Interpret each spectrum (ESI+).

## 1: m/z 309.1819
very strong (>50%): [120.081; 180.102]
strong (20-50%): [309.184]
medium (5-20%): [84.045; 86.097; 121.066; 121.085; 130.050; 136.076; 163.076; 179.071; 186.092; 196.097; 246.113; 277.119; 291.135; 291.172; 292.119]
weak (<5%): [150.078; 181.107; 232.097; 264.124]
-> Ion C16H25N2O4+, likely [M+H]+ of C16H24N2O4; structure open. (p = 0.90). Retention 4.2 min.
Assigned peaks: m/z 309.184 precursor; m/z 291.172 C16H23N2O3+ loss of H2O; m/z 246.113 C14H16NO3+ loss of C2H9NO; m/z 232.097 C13H14NO3+ loss of C3H11NO; m/z 196.097 C10H14NO3+ loss of C6H11NO; m/z 180.102 C10H14NO2+ loss of C6H11NO2; m/z 179.071 C10H11O3+ loss of C6H14N2O; m/z 163.076 C10H11O2+ loss of C6H14N2O2; m/z 136.076 C8H10NO+ loss of C8H15NO3; m/z 130.050 C5H8NO3+ loss of C11H17NO; m/z 121.066 C8H9O+ loss of C8H16N2O3; m/z 120.081 C8H10N+ loss of C8H15NO4; m/z 86.097 C5H12N+; m/z 84.045 C4H6NO+

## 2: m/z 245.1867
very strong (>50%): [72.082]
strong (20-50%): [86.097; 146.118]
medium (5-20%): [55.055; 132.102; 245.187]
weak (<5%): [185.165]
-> Ion C12H25N2O3+, likely [M+H]+ of C12H24N2O3; structure open. Class: Carboxylic acids and derivatives. (p = 1.00). Retention 4.2 min.
Assigned peaks: m/z 245.187 precursor; m/z 185.165 C10H21N2O+ loss of C2H4O2; m/z 146.118 C7H16NO2+ loss of C5H9NO; m/z 132.102 C6H14NO2+ loss of C6H11NO; m/z 86.097 C5H12N+ loss of C7H13NO3; m/z 72.082 C4H10N+ loss of C8H15NO3; m/z 55.055 C4H7+ loss of C8H18N2O3

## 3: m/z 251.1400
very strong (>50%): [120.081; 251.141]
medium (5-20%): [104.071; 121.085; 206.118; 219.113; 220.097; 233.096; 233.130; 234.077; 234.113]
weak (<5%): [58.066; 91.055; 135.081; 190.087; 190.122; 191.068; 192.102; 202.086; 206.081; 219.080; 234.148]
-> The ion is C13H19N2O3+. (p = 1.00). Retention 3.7 min.
Assigned peaks: m/z 251.141 precursor; m/z 234.113 C13H16NO3+ loss of NH3; m/z 233.130 C13H17N2O2+ loss of H2O; m/z 220.097 C12H14NO3+ loss of CH5N; m/z 219.113 C12H15N2O2+ loss of CH4O; m/z 206.118 C12H16NO2+ loss of CH3NO; m/z 192.102 C11H14NO2+ loss of C2H5NO; m/z 120.081 C8H10N+ loss of C5H9NO3; m/z 104.071 C4H10NO2+ loss of C9H9NO; m/z 91.055 C7H7+ loss of C6H12N2O3

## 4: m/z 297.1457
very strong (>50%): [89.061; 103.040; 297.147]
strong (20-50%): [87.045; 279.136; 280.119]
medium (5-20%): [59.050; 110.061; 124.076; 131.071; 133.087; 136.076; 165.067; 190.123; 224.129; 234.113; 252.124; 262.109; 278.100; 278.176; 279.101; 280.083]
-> Ion C14H21N2O5+, likely [M+NH4]+ of C14H17NO5; structure open. (p = 0.70). Retention 3.4 min.
Assigned peaks: m/z 297.147 precursor; m/z 280.119 C14H18NO5+ loss of NH3; m/z 279.136 C14H19N2O4+ loss of H2O; m/z 262.109 C14H16NO4+ loss of H2O + NH3; m/z 252.124 C13H18NO4+ loss of CH3NO; m/z 234.113 C13H16NO3+ loss of CH5NO2; m/z 224.129 C12H18NO3+ loss of C2H3NO2; m/z 190.123 C12H16NO+ loss of C2H5NO4; m/z 165.067 C8H9N2O2+ loss of C6H12O3; m/z 136.076 C8H10NO+ loss of C6H11NO4; m/z 131.071 C6H11O3+ loss of C8H10N2O2; m/z 124.076 C7H10NO+ loss of C7H11NO4; m/z 110.061 C6H8NO+ loss of C8H13NO4; m/z 103.040 C4H7O3+ loss of C10H14N2O2; m/z 89.061 C4H9O2+; m/z 87.045 C4H7O2+; m/z 59.050 C3H7O+

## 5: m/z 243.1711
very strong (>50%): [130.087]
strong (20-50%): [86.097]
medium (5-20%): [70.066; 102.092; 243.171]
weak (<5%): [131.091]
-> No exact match. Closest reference: H-Ile-Pro-OH, CCC(C)C(N)C(=O)N1CCCC1C(=O)O ([M+H]+ 229.1547), shifted by +14.0157 (+CH2). 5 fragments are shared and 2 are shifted. Formula C12H22N2O3, [M+H]+. Most simply one more CH2 (methylated form or homolog), position undetermined. Retention 3.6 min.
Assigned peaks: m/z 243.171 precursor; m/z 130.087 C6H12NO2+ loss of C6H11NO; m/z 86.097 C5H12N+ loss of C7H11NO3; m/z 70.066 C4H8N+ loss of C8H15NO3

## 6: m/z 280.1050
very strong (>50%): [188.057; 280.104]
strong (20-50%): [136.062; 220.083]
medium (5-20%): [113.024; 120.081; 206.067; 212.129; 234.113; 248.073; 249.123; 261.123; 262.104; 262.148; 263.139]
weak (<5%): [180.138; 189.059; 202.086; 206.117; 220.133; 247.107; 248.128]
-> Ion C11H14N5O4+, likely [M+H]+ of C11H13N5O4; structure open. Class: Carboxylic acids and derivatives. (p = 0.94). Retention 4.0 min.
Chance of each structure for C11H13N5O4 [M+H]+: COC(=O)CC(Nc1ncnc2nc[nH]c12)C(=O)OC (in silico): 17%; none of these: 83%
Assigned peaks: m/z 280.104 precursor; m/z 220.083 C9H10N5O2+ loss of C2H4O2; m/z 206.067 C8H8N5O2+ loss of C3H6O2; m/z 188.057 C8H6N5O+ loss of C3H8O3; m/z 136.062 C5H6N5+ loss of C6H8O4; m/z 120.081 C8H10N+ loss of C3H4N4O4; m/z 113.024 C5H5O3+ loss of C6H9N5O

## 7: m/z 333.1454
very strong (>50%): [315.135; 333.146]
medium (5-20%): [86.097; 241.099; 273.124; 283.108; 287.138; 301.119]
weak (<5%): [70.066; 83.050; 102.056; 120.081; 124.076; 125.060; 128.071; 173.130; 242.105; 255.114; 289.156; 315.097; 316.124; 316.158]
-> The ion is C17H21N2O5+. (p = 0.97). Retention 3.4 min.
Assigned peaks: m/z 333.146 precursor; m/z 315.135 C17H19N2O4+ loss of H2O; m/z 301.119 C16H17N2O4+ loss of CH4O; m/z 289.156 C16H21N2O3+ loss of CO2; m/z 283.108 C16H15N2O3+ loss of CH6O2; m/z 273.124 C15H17N2O3+ loss of C2H4O2; m/z 255.114 C15H15N2O2+ loss of C2H6O3; m/z 241.099 C14H13N2O2+ loss of C3H8O3; m/z 128.071 C6H10NO2+; m/z 125.060 C7H9O2+; m/z 124.076 C7H10NO+; m/z 120.081 C8H10N+; m/z 102.056 C4H8NO2+; m/z 86.097 C5H12N+; m/z 83.050 C5H7O+; m/z 70.066 C4H8N+

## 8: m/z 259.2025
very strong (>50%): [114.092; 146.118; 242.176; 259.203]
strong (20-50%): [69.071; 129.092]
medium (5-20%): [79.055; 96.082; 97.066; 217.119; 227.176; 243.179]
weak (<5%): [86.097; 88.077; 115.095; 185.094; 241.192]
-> Ion C13H27N2O3+, likely [M+H]+ of C13H26N2O3; structure open. (p = 0.97). Retention 3.6 min.
Chance of each structure for C13H26N2O3 [M+H]+: methyl 6-(6-aminohexanoylamino)hexanoate, COC(=O)CCCCCNC(=O)CCCCCN (in silico): 14%; none of these: 86%
Assigned peaks: m/z 259.203 precursor; m/z 242.176 C13H24NO3+ loss of NH3; m/z 241.192 C13H25N2O2+ loss of H2O; m/z 227.176 C12H23N2O2+ loss of CH4O; m/z 146.118 C7H16NO2+ loss of C6H11NO; m/z 129.092 C7H13O2+ loss of C6H14N2O; m/z 114.092 C6H12NO+ loss of C7H15NO2; m/z 97.066 C6H9O+ loss of C7H18N2O2; m/z 96.082 C6H10N+ loss of C7H17NO3; m/z 86.097 C5H12N+ loss of C8H15NO3; m/z 79.055 C6H7+ loss of C7H20N2O3; m/z 69.071 C5H9+ loss of C8H18N2O3

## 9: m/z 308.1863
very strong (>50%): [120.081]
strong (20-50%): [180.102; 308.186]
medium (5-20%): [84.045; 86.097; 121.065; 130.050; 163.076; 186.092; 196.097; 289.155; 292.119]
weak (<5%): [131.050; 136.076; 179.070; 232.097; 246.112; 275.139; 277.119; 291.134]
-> Ion C17H26NO4+, likely [M+H]+ of C17H25NO4; structure open. (p = 0.93). Retention 4.3 min.
Assigned peaks: m/z 308.186 precursor; m/z 196.097 C10H14NO3+ loss of C7H12O; m/z 180.102 C10H14NO2+ loss of C7H12O2; m/z 163.076 C10H11O2+ loss of C7H15NO2; m/z 136.076 C8H10NO+ loss of C9H16O3; m/z 131.050 C9H7O+ loss of C8H19NO3; m/z 130.050 C5H8NO3+ loss of C12H18O; m/z 121.065 C8H9O+ loss of C9H17NO3; m/z 120.081 C8H10N+ loss of C9H16O4; m/z 86.097 C5H12N+; m/z 84.045 C4H6NO+

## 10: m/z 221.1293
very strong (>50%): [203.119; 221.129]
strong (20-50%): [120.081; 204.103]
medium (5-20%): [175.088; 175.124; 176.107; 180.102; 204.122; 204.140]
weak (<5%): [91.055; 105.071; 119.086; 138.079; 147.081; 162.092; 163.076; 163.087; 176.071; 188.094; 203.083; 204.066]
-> The ion is C12H17N2O2+. (p = 1.00). Retention 3.4 min.
Assigned peaks: m/z 221.129 precursor; m/z 204.103 C12H14NO2+ loss of NH3; m/z 203.119 C12H15N2O+ loss of H2O; m/z 180.102 C10H14NO2+ loss of C2H3N; m/z 176.107 C11H14NO+ loss of CH3NO; m/z 176.071 C10H10NO2+ loss of C2H7N; m/z 175.124 C11H15N2+ loss of CH2O2; m/z 175.088 C10H11N2O+ loss of C2H6O; m/z 163.087 C9H11N2O+ loss of C3H6O; m/z 163.076 C10H11O2+ loss of C2H6N2; m/z 162.092 C10H12NO+ loss of C2H5NO; m/z 147.081 C10H11O+ loss of C2H6N2O; m/z 120.081 C8H10N+ loss of C4H7NO2; m/z 119.086 C9H11+ loss of C3H6N2O2; m/z 105.071 C8H9+ loss of C4H8N2O2; m/z 91.055 C7H7+ loss of C5H10N2O2

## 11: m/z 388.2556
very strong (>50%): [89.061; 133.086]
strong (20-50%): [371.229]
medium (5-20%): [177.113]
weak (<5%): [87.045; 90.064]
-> Octaethylene glycol, OCCOCCOCCOCCOCCOCCOCCOCCO; C16H34O9, [M+NH4]+. No standard was run. (p = 0.90). Retention 3.8 min.
Chance of each structure for C16H34O9 [M+NH4]+: Octaethylene glycol, OCCOCCOCCOCCOCCOCCOCCOCCO: 90%; none of these: 10%
Assigned peaks: m/z 371.229 C16H35O9+ loss of NH3; m/z 177.113 C8H17O4+ (*CCOCCOCCOCCO); m/z 89.061 C4H9O2+ (*CCOCCO)

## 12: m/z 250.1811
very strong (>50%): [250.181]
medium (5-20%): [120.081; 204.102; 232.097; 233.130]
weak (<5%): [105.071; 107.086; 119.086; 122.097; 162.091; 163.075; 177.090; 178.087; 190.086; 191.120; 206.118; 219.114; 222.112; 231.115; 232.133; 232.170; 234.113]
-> The ion is C15H24NO2+. (p = 0.97). Retention 3.8 min.
Assigned peaks: m/z 250.181 precursor; m/z 232.170 C15H22NO+ loss of H2O; m/z 206.118 C12H16NO2+ loss of C3H8; m/z 178.087 C10H12NO2+ loss of C5H12; m/z 163.075 C10H11O2+ loss of C5H13N; m/z 162.091 C10H12NO+ loss of C5H12O; m/z 122.097 C8H12N+ loss of C7H12O2; m/z 120.081 C8H10N+ loss of C7H14O2; m/z 119.086 C9H11+ loss of C6H13NO2; m/z 107.086 C8H11+ loss of C7H13NO2; m/z 105.071 C8H9+ loss of C7H15NO2

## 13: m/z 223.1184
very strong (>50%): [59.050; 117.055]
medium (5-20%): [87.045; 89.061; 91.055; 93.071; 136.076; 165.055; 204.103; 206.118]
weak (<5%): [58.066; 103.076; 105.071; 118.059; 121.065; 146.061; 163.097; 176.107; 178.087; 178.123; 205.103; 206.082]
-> Ion C9H19O6+, likely [M+H]+ of C9H18O6; structure open. (p = 1.00). Retention 3.6 min.
Assigned peaks: m/z 117.055 C5H9O3+ loss of C4H10O3; m/z 105.071 C8H9+ loss of CH10O6; m/z 103.076 C5H11O2+ loss of C4H8O4; m/z 93.071 C7H9+ loss of C2H10O6; m/z 91.055 C7H7+ loss of C2H12O6; m/z 89.061 C4H9O2+ loss of C5H10O4; m/z 87.045 C4H7O2+ loss of C5H12O4; m/z 59.050 C3H7O+ loss of C6H12O5

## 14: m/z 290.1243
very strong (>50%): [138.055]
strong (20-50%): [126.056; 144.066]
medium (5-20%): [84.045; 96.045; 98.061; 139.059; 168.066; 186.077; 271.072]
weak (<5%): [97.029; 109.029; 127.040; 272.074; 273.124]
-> The ion is C12H20NO7+. (p = 1.00). Retention 3.4 min.
Chance of each structure for C12H19NO7 [M+H]+: C=C(C)C(=O)OC1OC(CO)C(O)C(O)C1NC(C)=O: 13%; CC(=O)N(C(=O)C1CC1)C1C(O)OC(CO)C(O)C1O (in silico): 4%; C=C(C)C(=O)OCC1OC(O)C(NC(C)=O)C(O)C1O: 3%; none of these: 80%
Assigned peaks: m/z 186.077 C8H12NO4+ loss of C4H8O3; m/z 168.066 C8H10NO3+ loss of C4H10O4; m/z 144.066 C6H10NO3+ loss of C6H10O4; m/z 138.055 C7H8NO2+ loss of C5H12O5; m/z 126.056 C6H8NO2+ loss of C6H12O5; m/z 98.061 C5H8NO+ loss of C7H12O6; m/z 96.045 C5H6NO+ loss of C7H14O6; m/z 84.045 C4H6NO+

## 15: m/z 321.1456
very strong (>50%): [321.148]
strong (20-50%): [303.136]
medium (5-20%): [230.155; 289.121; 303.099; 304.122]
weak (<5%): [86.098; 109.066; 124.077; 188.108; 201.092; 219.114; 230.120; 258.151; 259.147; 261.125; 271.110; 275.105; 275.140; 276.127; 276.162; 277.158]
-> The ion is C16H21N2O5+. (p = 0.90). Retention 3.5 min.
Assigned peaks: m/z 321.148 precursor; m/z 303.136 C16H19N2O4+ loss of H2O; m/z 289.121 C15H17N2O4+ loss of CH4O; m/z 277.158 C15H21N2O3+ loss of CO2; m/z 275.140 C15H19N2O3+ loss of CH2O2; m/z 275.105 C14H15N2O4+ loss of C2H6O; m/z 271.110 C15H15N2O3+ loss of CH6O2; m/z 261.125 C14H17N2O3+ loss of C2H4O2; m/z 259.147 C15H19N2O2+ loss of CH2O3; m/z 230.155 C15H20NO+ loss of CHNO4; m/z 230.120 C14H16NO2+ loss of C2H5NO3; m/z 219.114 C12H15N2O2+ loss of C4H6O3; m/z 201.092 C13H13O2+ loss of C3H8N2O3; m/z 188.108 C12H14NO+ loss of C4H7NO4; m/z 124.077 C7H10NO+ loss of C9H11NO4; m/z 109.066 C7H9O+; m/z 86.098 C5H12N+

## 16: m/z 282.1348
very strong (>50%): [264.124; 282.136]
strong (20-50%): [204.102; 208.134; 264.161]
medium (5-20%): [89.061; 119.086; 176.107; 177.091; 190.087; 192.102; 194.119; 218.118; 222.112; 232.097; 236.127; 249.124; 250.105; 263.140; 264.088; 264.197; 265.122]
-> Ion C14H20NO5+, likely [M+H]+ of C14H19NO5; structure open. (p = 0.90). Retention 3.7 min.
Assigned peaks: m/z 282.136 precursor; m/z 264.124 C14H18NO4+ loss of H2O; m/z 232.097 C13H14NO3+ loss of CH6O2; m/z 222.112 C12H16NO3+ loss of C2H4O2; m/z 218.118 C13H16NO2+ loss of CH2O2 + H2O; m/z 208.134 C12H18NO2+ loss of C2H2O3; m/z 204.102 C12H14NO2+ loss of C2H6O3; m/z 194.119 C11H16NO2+ loss of C3H4O3; m/z 192.102 C11H14NO2+ loss of C3H6O3; m/z 190.087 C11H12NO2+ loss of C3H8O3; m/z 177.091 C11H13O2+ loss of C3H7NO3; m/z 176.107 C11H14NO+ loss of C3H6O4; m/z 119.086 C9H11+ loss of C5H9NO5; m/z 89.061 C4H9O2+ loss of C10H11NO3

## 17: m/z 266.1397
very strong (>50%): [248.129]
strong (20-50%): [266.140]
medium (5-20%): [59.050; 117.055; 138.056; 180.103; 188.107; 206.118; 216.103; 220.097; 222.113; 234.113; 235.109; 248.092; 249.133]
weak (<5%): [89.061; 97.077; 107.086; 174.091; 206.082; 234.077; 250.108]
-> The ion is C14H20NO4+. (p = 1.00). Retention 4.0 min.
Assigned peaks: m/z 266.140 precursor; m/z 250.108 C13H16NO4+ loss of CH4; m/z 248.129 C14H18NO3+ loss of H2O; m/z 234.113 C13H16NO3+ loss of CH4O; m/z 222.113 C12H16NO3+ loss of C2H4O; m/z 220.097 C12H14NO3+ loss of C2H6O; m/z 216.103 C13H14NO2+ loss of CH6O2; m/z 206.118 C12H16NO2+ loss of C2H4O2; m/z 206.082 C11H12NO3+ loss of C3H8O; m/z 188.107 C12H14NO+ loss of C2H6O3; m/z 180.103 C10H14NO2+ loss of C4H6O2; m/z 138.056 C7H8NO2+ loss of C7H12O2; m/z 117.055 C5H9O3+ loss of C9H11NO; m/z 59.050 C3H7O+

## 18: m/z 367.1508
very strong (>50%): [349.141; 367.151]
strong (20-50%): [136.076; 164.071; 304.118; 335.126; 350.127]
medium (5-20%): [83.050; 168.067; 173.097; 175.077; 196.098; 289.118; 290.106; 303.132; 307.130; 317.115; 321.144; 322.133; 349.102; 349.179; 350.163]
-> The ion is C17H23N2O7+. (p = 0.97). Retention 3.8 min.
Assigned peaks: m/z 367.151 precursor; m/z 350.127 C17H20NO7+ loss of NH3; m/z 349.141 C17H21N2O6+ loss of H2O; m/z 335.126 C16H19N2O6+ loss of CH4O; m/z 321.144 C16H21N2O5+ loss of CH2O2; m/z 317.115 C16H17N2O5+ loss of CH6O2; m/z 307.130 C15H19N2O5+ loss of C2H4O2; m/z 304.118 C16H18NO5+ loss of CH5NO2; m/z 303.132 C13H21NO7+•; m/z 290.106 C15H16NO5+ loss of C2H7NO2; m/z 289.118 C15H17N2O4+ loss of C2H6O3; m/z 196.098 C10H14NO3+ loss of C7H9NO4; m/z 175.077 C11H11O2+ loss of C6H12N2O5; m/z 173.097 C12H13O+ loss of C5H10N2O6; m/z 168.067 C8H10NO3+ loss of C9H13NO4; m/z 164.071 C9H10NO2+; m/z 136.076 C8H10NO+; m/z 83.050 C5H7O+

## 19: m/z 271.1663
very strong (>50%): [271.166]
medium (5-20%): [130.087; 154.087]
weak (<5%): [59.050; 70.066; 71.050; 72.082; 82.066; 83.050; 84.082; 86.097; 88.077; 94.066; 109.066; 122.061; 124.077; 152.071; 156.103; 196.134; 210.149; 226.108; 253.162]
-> Tentative composition C13H23N2O4+. (p = 0.52). Retention 3.7 min.
Assigned peaks: m/z 271.166 precursor; m/z 226.108 C11H16NO4+ loss of C2H7N; m/z 210.149 C12H20NO2+ loss of CH3NO2; m/z 196.134 C11H18NO2+ loss of C2H5NO2; m/z 156.103 C8H14NO2+ loss of C5H9NO2; m/z 154.087 C8H12NO2+ loss of C5H11NO2; m/z 152.071 C8H10NO2+ loss of C5H13NO2; m/z 130.087 C6H12NO2+ loss of C7H11NO2; m/z 124.077 C7H10NO+ loss of C6H13NO3; m/z 122.061 C7H8NO+ loss of C6H15NO3; m/z 109.066 C7H9O+ loss of C6H14N2O3; m/z 94.066 C6H8N+ loss of C7H15NO4; m/z 88.077 C4H10NO+ loss of C9H13NO3; m/z 86.097 C5H12N+ loss of C8H11NO4; m/z 84.082 C5H10N+ loss of C8H13NO4; m/z 83.050 C5H7O+ loss of C8H16N2O3; m/z 82.066 C5H8N+ loss of C8H15NO4; m/z 72.082 C4H10N+ loss of C9H13NO4; m/z 71.050 C4H7O+; m/z 70.066 C4H8N+; m/z 59.050 C3H7O+

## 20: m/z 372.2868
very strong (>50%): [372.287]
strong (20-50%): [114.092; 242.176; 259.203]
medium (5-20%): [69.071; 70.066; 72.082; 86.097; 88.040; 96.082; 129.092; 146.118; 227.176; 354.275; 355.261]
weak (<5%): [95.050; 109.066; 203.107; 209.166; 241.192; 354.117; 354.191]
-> Ion C19H38N3O4+, likely [M+H]+ of C19H37N3O4; structure open. (p = 0.97). Retention 4.2 min.
Assigned peaks: m/z 372.287 precursor; m/z 355.261 C19H35N2O4+ loss of NH3; m/z 354.275 C19H36N3O3+ loss of H2O; m/z 259.203 C13H27N2O3+ loss of C6H11NO; m/z 242.176 C13H24NO3+ loss of C6H14N2O; m/z 241.192 C13H25N2O2+ loss of C6H13NO2; m/z 227.176 C12H23N2O2+ loss of C7H15NO2; m/z 209.166 C12H21N2O+ loss of C7H17NO3; m/z 203.107 C13H15O2+ loss of C6H23N3O2; m/z 146.118 C7H16NO2+; m/z 129.092 C7H13O2+; m/z 114.092 C6H12NO+; m/z 109.066 C7H9O+; m/z 96.082 C6H10N+; m/z 95.050 C6H7O+; m/z 88.040 C3H6NO2+; m/z 86.097 C5H12N+; m/z 72.082 C4H10N+; m/z 70.066 C4H8N+; m/z 69.071 C5H9+

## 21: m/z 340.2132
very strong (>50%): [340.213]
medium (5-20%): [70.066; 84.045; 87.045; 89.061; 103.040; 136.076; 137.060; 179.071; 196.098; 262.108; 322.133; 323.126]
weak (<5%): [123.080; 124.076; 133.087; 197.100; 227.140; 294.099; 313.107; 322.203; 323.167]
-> The ion is C18H30NO5+. (p = 0.91). Retention 3.7 min.
Assigned peaks: m/z 340.213 precursor; m/z 322.203 C18H28NO4+ loss of H2O; m/z 196.098 C10H14NO3+ loss of C8H16O2; m/z 179.071 C10H11O3+ loss of C8H19NO2; m/z 137.060 C8H9O2+; m/z 136.076 C8H10NO+; m/z 124.076 C7H10NO+; m/z 103.040 C4H7O3+; m/z 87.045 C4H7O2+; m/z 84.045 C4H6NO+; m/z 70.066 C4H8N+

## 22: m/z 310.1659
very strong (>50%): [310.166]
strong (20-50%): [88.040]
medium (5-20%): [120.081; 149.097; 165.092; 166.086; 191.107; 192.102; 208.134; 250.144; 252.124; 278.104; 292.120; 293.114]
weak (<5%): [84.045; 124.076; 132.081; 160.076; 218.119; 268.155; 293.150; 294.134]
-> The ion is C16H24NO5+. (p = 1.00). Retention 3.9 min.
Assigned peaks: m/z 310.166 precursor; m/z 294.134 C15H20NO5+ loss of CH4; m/z 268.155 C14H22NO4+ loss of C2H2O; m/z 252.124 C13H18NO4+ loss of C3H6O; m/z 250.144 C14H20NO3+ loss of C2H4O2; m/z 218.119 C13H16NO2+ loss of C3H8O3; m/z 208.134 C12H18NO2+ loss of C4H6O3; m/z 192.102 C11H14NO2+ loss of C5H10O3; m/z 191.107 C12H15O2+ loss of C4H9NO3; m/z 166.086 C9H12NO2+ loss of C7H12O3; m/z 165.092 C10H13O2+ loss of C6H11NO3; m/z 160.076 C10H10NO+ loss of C6H14O4; m/z 149.097 C10H13O+ loss of C6H11NO4; m/z 132.081 C9H10N+ loss of C7H14O5; m/z 124.076 C7H10NO+ loss of C9H14O4; m/z 120.081 C8H10N+ loss of C8H14O5; m/z 88.040 C3H6NO2+; m/z 84.045 C4H6NO+

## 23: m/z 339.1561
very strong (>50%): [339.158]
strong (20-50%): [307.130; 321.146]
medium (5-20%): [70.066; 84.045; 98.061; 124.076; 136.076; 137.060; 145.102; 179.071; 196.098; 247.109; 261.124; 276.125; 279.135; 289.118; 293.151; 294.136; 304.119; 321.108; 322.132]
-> Ion C16H23N2O6+, likely [M+H]+ of C16H22N2O6; structure open. Class: Carboxylic acids and derivatives. (p = 0.94). Retention 3.8 min.
Assigned peaks: m/z 339.158 precursor; m/z 322.132 C16H20NO6+ loss of NH3; m/z 321.146 C16H21N2O5+ loss of H2O; m/z 307.130 C15H19N2O5+ loss of CH4O; m/z 304.119 C16H18NO5+ loss of H2O + NH3; m/z 294.136 C15H20NO5+ loss of CH3NO; m/z 293.151 C15H21N2O4+ loss of CH2O2; m/z 289.118 C15H17N2O4+ loss of CH6O2; m/z 279.135 C14H19N2O4+ loss of C2H4O2; m/z 276.125 C15H18NO4+ loss of CH5NO2; m/z 261.124 C14H17N2O3+ loss of C2H6O3; m/z 247.109 C13H15N2O3+ loss of C3H8O3; m/z 196.098 C10H14NO3+ loss of C6H9NO3; m/z 179.071 C10H11O3+ loss of C6H12N2O3; m/z 145.102 C11H13+ loss of C5H10N2O6; m/z 137.060 C8H9O2+; m/z 136.076 C8H10NO+; m/z 124.076 C7H10NO+; m/z 98.061 C5H8NO+; m/z 84.045 C4H6NO+; m/z 70.066 C4H8N+

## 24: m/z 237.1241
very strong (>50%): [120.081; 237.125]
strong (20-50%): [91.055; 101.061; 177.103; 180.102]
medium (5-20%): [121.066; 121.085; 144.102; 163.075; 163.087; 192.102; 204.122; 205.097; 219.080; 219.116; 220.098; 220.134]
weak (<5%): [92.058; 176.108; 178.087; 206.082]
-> The ion is C12H17N2O3+. (p = 1.00). Retention 3.9 min.
Assigned peaks: m/z 237.125 precursor; m/z 220.098 C12H14NO3+ loss of NH3; m/z 206.082 C11H12NO3+ loss of CH5N; m/z 205.097 C11H13N2O2+ loss of CH4O; m/z 192.102 C11H14NO2+ loss of CH3NO; m/z 180.102 C10H14NO2+ loss of C2H3NO; m/z 178.087 C10H12NO2+ loss of C2H5NO; m/z 177.103 C10H13N2O+ loss of C2H4O2; m/z 176.108 C11H14NO+ loss of CH3NO2; m/z 163.087 C9H11N2O+ loss of C3H6O2; m/z 163.075 C10H11O2+ loss of C2H6N2O; m/z 144.102 C7H14NO2+ loss of C5H3NO; m/z 121.066 C8H9O+ loss of C4H8N2O2; m/z 120.081 C8H10N+ loss of C4H7NO3; m/z 101.061 C5H9O2+ loss of C7H8N2O; m/z 91.055 C7H7+ loss of C5H10N2O3

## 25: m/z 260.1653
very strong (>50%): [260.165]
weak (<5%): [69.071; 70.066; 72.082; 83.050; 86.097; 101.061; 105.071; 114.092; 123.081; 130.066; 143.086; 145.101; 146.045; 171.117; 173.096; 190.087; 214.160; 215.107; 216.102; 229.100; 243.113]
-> The ion is C16H22NO2+. (p = 0.99). Retention 3.9 min.
Assigned peaks: m/z 260.165 precursor; m/z 216.102 C13H14NO2+ loss of C3H8; m/z 215.107 C14H15O2+ loss of C2H7N; m/z 214.160 C15H20N+ loss of CH2O2; m/z 190.087 C11H12NO2+ loss of C5H10; m/z 171.117 C13H15+ loss of C3H7NO2; m/z 145.101 C11H13+ loss of C5H9NO2; m/z 143.086 C11H11+ loss of C5H11NO2; m/z 130.066 C9H8N+ loss of C7H14O2; m/z 114.092 C6H12NO+ loss of C10H10O; m/z 105.071 C8H9+ loss of C8H13NO2; m/z 101.061 C5H9O2+ loss of C11H13N; m/z 86.097 C5H12N+ loss of C11H10O2; m/z 83.050 C5H7O+ loss of C11H15NO; m/z 72.082 C4H10N+ loss of C12H12O2; m/z 70.066 C4H8N+ loss of C12H14O2; m/z 69.071 C5H9+ loss of C11H13NO2

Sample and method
Listed for the study as a whole: Synechococcus, environmental samples
MS platform: Q Exactive
Method: Pos mode, MS2
Dataset: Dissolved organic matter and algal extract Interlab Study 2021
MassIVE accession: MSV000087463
